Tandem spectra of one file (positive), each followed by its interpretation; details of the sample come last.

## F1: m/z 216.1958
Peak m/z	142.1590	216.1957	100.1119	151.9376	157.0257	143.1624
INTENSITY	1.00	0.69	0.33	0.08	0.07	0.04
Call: C12H26NO2+; most likely C12H25NO2 as [M+H]+. No structure assigned. Likely class: Carboxylic acids and derivatives. Elutes at 4.0 min.
Peak formulas, by exact mass: 100.1119 C6H14N+; 142.1590 C9H20N+ (loss of C3H6O2); 216.1957 C12H26NO2+ (precursor)
Chance of each structure for C12H25NO2 [M+H]+: 3-(dibutylamino)-2-methylpropanoic acid, CCCCN(CCCC)CC(C)C(=O)O (0.10); not listed (0.90)

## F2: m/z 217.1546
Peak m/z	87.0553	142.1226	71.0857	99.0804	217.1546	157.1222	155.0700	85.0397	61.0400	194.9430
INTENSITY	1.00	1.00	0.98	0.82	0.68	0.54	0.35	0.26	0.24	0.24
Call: C10H21N2O3+; most likely C10H20N2O3 as [M+H]+. No structure assigned. Elutes at 4.1 min.
Peak formulas, by exact mass: 71.0857 C5H11+; 85.0397 C3H5N2O+; 87.0553 C3H7N2O+; 99.0804 C6H11O+; 142.1226 C8H16NO+ (loss of C2H5NO2); 157.1222 C9H17O2+ (loss of CH4N2O); 217.1546 C10H21N2O3+ (precursor)

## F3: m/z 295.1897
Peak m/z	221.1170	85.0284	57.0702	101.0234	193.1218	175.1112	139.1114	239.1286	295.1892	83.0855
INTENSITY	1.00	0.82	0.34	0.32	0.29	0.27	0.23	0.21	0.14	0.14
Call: C17H27O4+; most likely C17H26O4 as [M+H]+. No structure assigned. Elutes at 6.5 min.
Peak formulas, by exact mass: 57.0702 C4H9+; 83.0855 C6H11+; 85.0284 C4H5O2+; 101.0234 C4H5O3+; 139.1114 C9H15O+; 175.1112 C12H15O+; 193.1218 C12H17O2+; 221.1170 C13H17O3+ (loss of C4H10O); 239.1286 C13H19O4+ (loss of C4H8); 295.1892 C17H27O4+ (precursor)

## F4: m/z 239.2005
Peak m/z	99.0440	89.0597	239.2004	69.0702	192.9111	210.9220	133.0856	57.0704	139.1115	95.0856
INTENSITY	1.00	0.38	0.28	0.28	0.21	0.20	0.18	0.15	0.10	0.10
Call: Composition C15H27O2+; not identified further. Elutes at 7.6 min.
Peak formulas, by exact mass: 57.0704 C4H9+; 69.0702 C5H9+; 95.0856 C7H11+; 99.0440 C5H7O2+; 139.1115 C9H15O+; 239.2004 C15H27O2+ (precursor)

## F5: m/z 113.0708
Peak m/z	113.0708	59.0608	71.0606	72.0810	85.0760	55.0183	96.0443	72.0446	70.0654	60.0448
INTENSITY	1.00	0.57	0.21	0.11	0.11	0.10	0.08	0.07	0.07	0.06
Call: C5H9N2O+; most likely C5H8N2O as [M+H]+. No structure assigned. Elutes at 11.8 min.
Peak formulas, by exact mass: 55.0183 C3H3O+ (loss of C2H6N2); 59.0608 C2H7N2+ (loss of C3H2O); 60.0448 C2H6NO+ (loss of C3H3N); 70.0654 C4H8N+ (loss of HNCO); 71.0606 C3H7N2+ (loss of C2H2O); 72.0446 C3H6NO+ (loss of C2H3N); 85.0760 C4H9N2+ (loss of CO); 96.0443 C5H6NO+ (loss of NH3); 113.0708 C5H9N2O+ (precursor)
Chance of each structure for C5H8N2O [M+H]+: 2-methyl-4,5-dihydro-1H-pyrimidin-6-one, CC1=NCCC(=O)N1 (0.12); N-(1-aminoethylidene)prop-2-enamide, C=CC(=O)N=C(C)N (0.04); 6-Methyl-2,3,4,5-tetrahydropyridazin-3-one, CC1=NNC(=O)CC1 (0.04); not listed (0.80)

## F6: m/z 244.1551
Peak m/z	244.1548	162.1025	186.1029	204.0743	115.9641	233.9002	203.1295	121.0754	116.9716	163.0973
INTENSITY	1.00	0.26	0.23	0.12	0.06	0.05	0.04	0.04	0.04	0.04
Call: Composition C13H18N5+; not identified further. Another ion of the same compound would help confirm this. Elutes at 11.9 min.
Peak formulas, by exact mass: 121.0754 C7H9N2+; 162.1025 C9H12N3+ (loss of C4H6N2); 163.0973 C8H11N4+ (loss of C5H7N); 186.1029 C11H12N3+ (loss of C2H6N2); 203.1295 C11H15N4+ (loss of C2H3N); 244.1548 C13H18N5+ (precursor)

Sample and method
Source given for the study: food fermentation metagenome
MS platform: Q Exactive
Preparation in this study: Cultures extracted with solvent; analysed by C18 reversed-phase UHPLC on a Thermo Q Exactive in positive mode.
Method: C18 RP-UHPLC positive, Q Exactive
Study: cheese cultures - Jan 2018
